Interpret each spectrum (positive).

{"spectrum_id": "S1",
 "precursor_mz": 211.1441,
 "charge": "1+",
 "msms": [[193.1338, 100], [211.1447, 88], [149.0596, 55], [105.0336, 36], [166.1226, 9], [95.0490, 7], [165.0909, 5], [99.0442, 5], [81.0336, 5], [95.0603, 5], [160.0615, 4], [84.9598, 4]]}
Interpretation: Likely formula C11H18N2O2 ([M+H]+, ion C11H19N2O2+). Confidence 0.93. RT 1.9 min.
Structure candidates for C11H18N2O2 [M+H]+, most likely first: 8-(1H-imidazol-5-yl)octanoic acid, O=C(O)CCCCCCCc1cnc[nH]1: 0.38; none of these: 0.62
Assigned peaks: 81.0336 = C5H5O+; 95.0490 = C6H7O+; 95.0603 = C5H7N2+; 99.0442 = C5H7O2+; 105.0336 = C7H5O+; 165.0909 = C10H13O2+ loss of CH6N2; 166.1226 = C10H16NO+ loss of CH3NO; 193.1338 = C11H17N2O+ loss of H2O; 211.1447 = precursor

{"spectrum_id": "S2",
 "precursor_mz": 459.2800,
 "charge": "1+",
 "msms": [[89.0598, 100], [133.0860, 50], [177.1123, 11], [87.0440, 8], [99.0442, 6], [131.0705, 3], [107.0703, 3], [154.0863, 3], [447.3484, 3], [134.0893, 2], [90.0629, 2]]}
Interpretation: Best structure, with high confidence: decaethylene glycol, OCCOCCOCCOCCOCCOCCOCCOCCOCCOCCO (C20H42O11, [M+H]+). Class: Organooxygen compounds. Confidence 0.91. RT 2.8 min.
Structure candidates for C20H42O11 [M+H]+, most likely first: decaethylene glycol, OCCOCCOCCOCCOCCOCCOCCOCCOCCOCCO: 0.91; none of these: 0.09
Assigned peaks: 87.0440 = C4H7O2+; 89.0598 = C4H9O2+ from *CCOCCO; 99.0442 = C5H7O2+; 133.0860 = C6H13O3+ from *CCOCCOCCO; 177.1123 = C8H17O4+ from *CCOCCOCCOCCO

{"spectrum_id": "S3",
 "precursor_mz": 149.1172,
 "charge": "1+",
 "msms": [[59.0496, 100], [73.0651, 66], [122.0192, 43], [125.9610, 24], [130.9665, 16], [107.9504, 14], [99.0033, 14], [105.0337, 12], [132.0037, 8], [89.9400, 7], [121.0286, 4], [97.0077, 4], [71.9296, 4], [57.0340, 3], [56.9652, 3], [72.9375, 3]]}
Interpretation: Likely formula C7H16O3 ([M+H]+, ion C7H17O3+). Class: Organooxygen compounds. Confidence 0.94. RT 1.3 min.
Assigned peaks: 59.0496 = C3H7O+ loss of C4H10O2; 73.0651 = C4H9O+ loss of C3H8O2

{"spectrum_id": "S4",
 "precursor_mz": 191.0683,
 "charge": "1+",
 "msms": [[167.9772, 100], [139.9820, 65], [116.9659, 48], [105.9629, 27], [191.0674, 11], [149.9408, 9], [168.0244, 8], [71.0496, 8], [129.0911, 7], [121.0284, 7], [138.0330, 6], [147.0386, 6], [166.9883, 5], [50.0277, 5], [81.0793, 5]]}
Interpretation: No annotation. RT 2.1 min.

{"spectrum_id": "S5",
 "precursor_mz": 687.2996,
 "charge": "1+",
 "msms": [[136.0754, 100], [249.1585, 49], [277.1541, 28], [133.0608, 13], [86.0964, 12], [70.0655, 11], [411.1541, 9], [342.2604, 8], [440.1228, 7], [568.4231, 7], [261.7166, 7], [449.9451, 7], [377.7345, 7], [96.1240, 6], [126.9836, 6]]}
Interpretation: Likely formula C32H42N6O11 ([M+H]+, ion C32H43N6O11+). Confidence 0.96. RT 2.4 min.
Structure candidates for C32H42N6O11 [M+H]+, most likely first: CC(C)CC(NC(=O)C(N)Cc1ccc(O)cc1)C(=O)NC(Cc1ccc(O)cc1)C(=O)NC(CC(=O)O)C(=O)NC(CC(N)=O)C(=O)O: 0.30; CCC(C)C(NC(=O)C(N)Cc1ccc(O)cc1)C(=O)NC(Cc1ccc(O)cc1)C(=O)NC(CC(=O)O)C(=O)NC(CC(N)=O)C(=O)O (in silico): 0.05; none of these: 0.65
Assigned peaks: 70.0655 = C4H8N+; 86.0964 = C5H12N+; 133.0608 = C4H9N2O3+; 136.0754 = C8H10NO+; 277.1541 = C15H21N2O3+; 411.1541 = C22H23N2O6+

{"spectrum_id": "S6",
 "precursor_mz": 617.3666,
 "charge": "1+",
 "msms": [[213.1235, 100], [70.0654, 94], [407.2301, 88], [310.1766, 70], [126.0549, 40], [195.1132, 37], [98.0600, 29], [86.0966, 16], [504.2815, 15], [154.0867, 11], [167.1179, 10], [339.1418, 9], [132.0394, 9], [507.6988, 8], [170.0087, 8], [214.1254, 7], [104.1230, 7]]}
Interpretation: Likely formula C31H48N6O7 ([M+H]+, ion C31H49N6O7+). Confidence 0.98. RT 2.3 min.
Structure candidates for C31H48N6O7 [M+H]+, most likely first: CC(C)CC(N)C(=O)N1CCCC1C(=O)N1CCCC1C(=O)N1CCCC1C(=O)N1CCCC1C(=O)N1CCCC1C(=O)O: 0.23; CCC(C)C(N)C(=O)N1CCCC1C(=O)N1CCCC1C(=O)N1CCCC1C(=O)N1CCCC1C(=O)N1CCCC1C(=O)O (in silico): 0.12; none of these: 0.65
Assigned peaks: 70.0654 = C4H8N+; 86.0966 = C5H12N+; 98.0600 = C5H8NO+; 126.0549 = C6H8NO2+; 154.0867 = C8H12NO2+; 167.1179 = C9H15N2O+; 170.0087 = C6H4NO5+; 195.1132 = C10H15N2O2+; 213.1235 = C10H17N2O3+; 310.1766 = C15H24N3O4+; 339.1418 = C13H19N6O5+; 407.2301 = C20H31N4O5+; 504.2815 = C25H38N5O6+

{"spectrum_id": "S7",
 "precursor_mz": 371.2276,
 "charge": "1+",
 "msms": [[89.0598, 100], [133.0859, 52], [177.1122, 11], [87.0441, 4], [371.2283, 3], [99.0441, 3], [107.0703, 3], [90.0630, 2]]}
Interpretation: Best structure, with high confidence: Octaethylene glycol, OCCOCCOCCOCCOCCOCCOCCOCCO (C16H34O9, [M+H]+). Class: Organooxygen compounds. Confidence 0.92. RT 2.4 min.
Structure candidates for C16H34O9 [M+H]+, most likely first: Octaethylene glycol, OCCOCCOCCOCCOCCOCCOCCOCCO: 0.92; none of these: 0.08
Assigned peaks: 89.0598 = C4H9O2+ from *CCOCCO; 133.0859 = C6H13O3+ from *CCOCCOCCO; 177.1122 = C8H17O4+ from *CCOCCOCCOCCO; 371.2283 = precursor

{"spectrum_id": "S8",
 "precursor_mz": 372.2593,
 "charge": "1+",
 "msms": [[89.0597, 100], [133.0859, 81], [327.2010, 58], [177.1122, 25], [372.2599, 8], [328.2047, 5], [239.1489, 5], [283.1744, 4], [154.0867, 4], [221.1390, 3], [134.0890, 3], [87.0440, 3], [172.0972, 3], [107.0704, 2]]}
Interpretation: Likely formula C16H34O8 ([M+NH4]+, ion C16H38NO8+). Class: Organooxygen compounds. Confidence 0.95. RT 2.2 min.
Structure candidates for C16H34O8 [M+NH4]+, most likely first: CCOCCOCCOCCOCCOCCOCCOCCO: 0.20; none of these: 0.80
Assigned peaks: 89.0597 = C4H9O2+; 133.0859 = C6H13O3+; 177.1122 = C8H17O4+; 239.1489 = C10H23O6+; 327.2010 = C14H31O8+ loss of C2H7N; 372.2599 = precursor

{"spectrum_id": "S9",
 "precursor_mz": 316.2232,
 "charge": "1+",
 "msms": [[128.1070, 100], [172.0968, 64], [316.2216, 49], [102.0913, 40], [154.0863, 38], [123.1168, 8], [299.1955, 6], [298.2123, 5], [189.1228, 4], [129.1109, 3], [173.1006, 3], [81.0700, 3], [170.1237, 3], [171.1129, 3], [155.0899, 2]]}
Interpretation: C15H30N3O4+ fits the precursor and fragments; [M+H]+ of C15H29N3O4. Structure not assigned. RT 2.0 min.
Assigned peaks: 102.0913 = C5H12NO+; 123.1168 = C9H15+; 128.1070 = C7H14NO+; 154.0863 = C8H12NO2+; 172.0968 = C8H14NO3+; 189.1228 = C8H17N2O3+; 298.2123 = C15H28N3O3+ loss of H2O; 299.1955 = C15H27N2O4+ loss of NH3; 316.2216 = precursor

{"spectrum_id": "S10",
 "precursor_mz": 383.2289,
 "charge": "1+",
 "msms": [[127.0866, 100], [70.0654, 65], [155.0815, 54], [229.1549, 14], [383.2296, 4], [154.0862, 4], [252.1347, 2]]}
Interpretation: Likely formula C18H30N4O5 ([M+H]+, ion C18H31N4O5+). Confidence 1.00. RT 2.0 min.
Structure candidates for C18H30N4O5 [M+H]+, most likely first: CC(C)CC(NC(=O)C1CCCN1C(=O)C1CCCN1C(=O)CN)C(=O)O (in silico): 0.10; CCC(C)C(NC(=O)C1CCCN1C(=O)C1CCCN1C(=O)CN)C(=O)O (in silico): 0.06; none of these: 0.84
Assigned peaks: 70.0654 = C4H8N+; 127.0866 = C6H11N2O+; 154.0862 = C8H12NO2+; 155.0815 = C7H11N2O2+; 229.1549 = C11H21N2O3+; 383.2296 = precursor

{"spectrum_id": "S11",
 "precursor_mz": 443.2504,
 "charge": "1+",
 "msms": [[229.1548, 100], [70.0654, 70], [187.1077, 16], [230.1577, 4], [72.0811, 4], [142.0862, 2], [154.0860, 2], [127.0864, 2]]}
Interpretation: Likely formula C20H34N4O7 ([M+H]+, ion C20H35N4O7+). Confidence 1.00. RT 2.6 min.
Structure candidates for C20H34N4O7 [M+H]+, most likely first: CC(C)CC(NC(=O)C1CCCN1C(=O)C(NC(=O)C(N)CC(=O)O)C(C)C)C(=O)O (in silico): 0.07; CCC(C)C(NC(=O)C1CCCN1C(=O)C(NC(=O)C(N)CC(=O)O)C(C)C)C(=O)O (in silico): 0.04; none of these: 0.89
Assigned peaks: 70.0654 = C4H8N+; 72.0811 = C4H10N+; 187.1077 = C8H15N2O3+; 229.1548 = C11H21N2O3+

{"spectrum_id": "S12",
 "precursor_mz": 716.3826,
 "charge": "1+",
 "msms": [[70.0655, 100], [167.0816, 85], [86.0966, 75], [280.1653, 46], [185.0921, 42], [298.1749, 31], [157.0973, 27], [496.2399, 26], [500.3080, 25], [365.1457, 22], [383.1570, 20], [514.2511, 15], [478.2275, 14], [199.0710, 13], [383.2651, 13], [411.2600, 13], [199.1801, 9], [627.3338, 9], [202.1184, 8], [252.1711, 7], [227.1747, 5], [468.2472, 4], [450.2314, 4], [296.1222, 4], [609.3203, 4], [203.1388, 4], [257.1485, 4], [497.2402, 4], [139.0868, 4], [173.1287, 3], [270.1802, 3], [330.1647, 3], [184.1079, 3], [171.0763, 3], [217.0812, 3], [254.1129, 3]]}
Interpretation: Likely formula C31H53N7O12 ([M+H]+, ion C31H54N7O12+). Confidence 0.98. RT 2.8 min.
Assigned peaks: 70.0655 = C4H8N+; 86.0966 = C5H12N+; 157.0973 = C7H13N2O2+; 167.0816 = C8H11N2O2+; 185.0921 = C8H13N2O3+; 199.0710 = C8H11N2O4+; 199.1801 = C11H23N2O+; 202.1184 = C8H16N3O3+; 227.1747 = C12H23N2O2+; 252.1711 = C13H22N3O2+; 280.1653 = C14H22N3O3+; 468.2472 = C21H34N5O7+; 514.2511 = C22H36N5O9+; 627.3338 = C28H47N6O10+ loss of C3H7NO2

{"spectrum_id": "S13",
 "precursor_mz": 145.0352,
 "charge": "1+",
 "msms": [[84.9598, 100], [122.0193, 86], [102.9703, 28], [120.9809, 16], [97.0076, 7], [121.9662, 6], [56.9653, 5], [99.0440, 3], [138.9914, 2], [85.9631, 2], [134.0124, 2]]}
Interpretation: Not annotated. RT 1.8 min.

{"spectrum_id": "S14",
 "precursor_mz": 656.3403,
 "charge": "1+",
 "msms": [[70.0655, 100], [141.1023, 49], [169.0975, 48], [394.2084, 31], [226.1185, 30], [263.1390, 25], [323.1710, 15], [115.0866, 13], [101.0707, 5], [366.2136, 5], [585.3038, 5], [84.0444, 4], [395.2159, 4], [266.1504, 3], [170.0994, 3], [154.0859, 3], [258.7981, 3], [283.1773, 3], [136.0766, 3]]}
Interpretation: Likely formula C32H45N7O8 ([M+H]+, ion C32H46N7O8+). Class: Polypeptides. Confidence 0.99. RT 2.8 min.
Structure candidates for C32H45N7O8 [M+H]+, most likely first: CC(N)C(=O)N1CCCC1C(=O)N1CCCC1C(=O)NC(CCC(N)=O)C(=O)N1CCCC1C(=O)NC(Cc1ccccc1)C(=O)O (in silico): 0.22; none of these: 0.78
Assigned peaks: 70.0655 = C4H8N+; 101.0707 = C4H9N2O+; 115.0866 = C5H11N2O+; 141.1023 = C7H13N2O+; 169.0975 = C8H13N2O2+; 226.1185 = C10H16N3O3+; 263.1390 = C14H19N2O3+; 394.2084 = C18H28N5O5+; 585.3038 = C29H41N6O7+ loss of C3H5NO

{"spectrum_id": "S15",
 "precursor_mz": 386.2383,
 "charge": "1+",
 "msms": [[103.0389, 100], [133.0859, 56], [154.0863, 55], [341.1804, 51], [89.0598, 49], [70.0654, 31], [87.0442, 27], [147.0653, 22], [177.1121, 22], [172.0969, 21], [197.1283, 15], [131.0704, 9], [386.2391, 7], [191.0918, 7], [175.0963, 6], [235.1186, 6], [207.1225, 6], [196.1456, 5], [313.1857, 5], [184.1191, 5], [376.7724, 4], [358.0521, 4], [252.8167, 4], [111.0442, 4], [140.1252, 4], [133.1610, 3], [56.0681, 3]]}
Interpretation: Ion formula C16H36NO9+; adduct and structure open. Confidence 0.96. RT 2.2 min.
Assigned peaks: 87.0442 = C4H7O2+; 89.0598 = C4H9O2+; 103.0389 = C4H7O3+; 111.0442 = C6H7O2+; 131.0704 = C6H11O3+; 133.0859 = C6H13O3+; 147.0653 = C6H11O4+; 154.0863 = C8H12NO2+; 172.0969 = C8H14NO3+; 175.0963 = C8H15O4+; 177.1121 = C8H17O4+; 191.0918 = C8H15O5+; 207.1225 = C9H19O5+; 313.1857 = C13H29O8+ loss of C3H7NO; 341.1804 = C14H29O9+ loss of C2H7N; 386.2391 = precursor

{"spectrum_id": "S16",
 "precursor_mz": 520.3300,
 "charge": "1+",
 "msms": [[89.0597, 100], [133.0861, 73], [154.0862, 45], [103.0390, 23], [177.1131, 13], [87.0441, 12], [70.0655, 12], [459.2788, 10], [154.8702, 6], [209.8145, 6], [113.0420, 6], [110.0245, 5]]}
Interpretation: Ion formula C22H50NO12+; adduct and structure open. Class: Organooxygen compounds. Confidence 0.98. RT 2.8 min.
Assigned peaks: 87.0441 = C4H7O2+; 89.0597 = C4H9O2+; 103.0390 = C4H7O3+; 133.0861 = C6H13O3+; 154.0862 = C8H12NO2+; 177.1131 = C8H17O4+; 459.2788 = C20H43O11+ loss of C2H7NO

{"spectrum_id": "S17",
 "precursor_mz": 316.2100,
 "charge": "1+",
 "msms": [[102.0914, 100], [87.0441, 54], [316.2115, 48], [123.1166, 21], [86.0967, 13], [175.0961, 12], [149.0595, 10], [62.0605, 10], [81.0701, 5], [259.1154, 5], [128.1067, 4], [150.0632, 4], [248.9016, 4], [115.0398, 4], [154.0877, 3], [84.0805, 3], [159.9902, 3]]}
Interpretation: Likely formula C16H29NO5 ([M+H]+, ion C16H30NO5+). Class: Fatty Acyls. Confidence 0.91. RT 1.8 min.
Structure candidates for C16H29NO5 [M+H]+, most likely first: COC(=O)CCC(=O)OCCN1C(C)(C)CC(O)CC1(C)C: 0.10; CC1(C)CC(OC(=O)CCCC(=O)O)CC(C)(C)N1CCO (in silico): 0.04; COC(=O)CCC(=O)OC1CC(C)(C)N(CCO)C(C)(C)C1 (in silico): 0.04; none of these: 0.82
Assigned peaks: 62.0605 = C2H8NO+; 81.0701 = C6H9+; 86.0967 = C5H12N+; 87.0441 = C4H7O2+; 102.0914 = C5H12NO+; 123.1166 = C9H15+; 128.1067 = C7H14NO+; 149.0595 = C9H9O2+; 175.0961 = C8H15O4+; 316.2115 = precursor

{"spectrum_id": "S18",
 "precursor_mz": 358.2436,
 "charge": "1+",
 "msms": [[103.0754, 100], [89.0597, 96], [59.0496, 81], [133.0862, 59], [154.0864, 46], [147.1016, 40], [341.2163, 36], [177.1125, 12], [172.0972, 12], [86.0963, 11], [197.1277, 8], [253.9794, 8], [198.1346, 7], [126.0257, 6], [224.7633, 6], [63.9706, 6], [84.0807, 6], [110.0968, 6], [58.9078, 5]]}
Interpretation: Ion formula C15H36NO8+; adduct and structure open. Confidence 1.00. RT 2.6 min.
Assigned peaks: 59.0496 = C3H7O+; 89.0597 = C4H9O2+; 103.0754 = C5H11O2+; 133.0862 = C6H13O3+; 147.1016 = C7H15O3+; 154.0864 = C8H12NO2+; 172.0972 = C8H14NO3+; 177.1125 = C8H17O4+; 341.2163 = C15H33O8+ loss of NH3

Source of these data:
Organism: Homo sapiens
MS platform: Q Exactive
Preparation in this study: C18 reversed-phase UHPLC, positive mode, Thermo Q-Exactive; 5 µL injection.
Time: 10:00
Method: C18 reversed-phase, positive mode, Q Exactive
Study: SEED - - part 1 Jan 2018
Keywords: SEED, Human
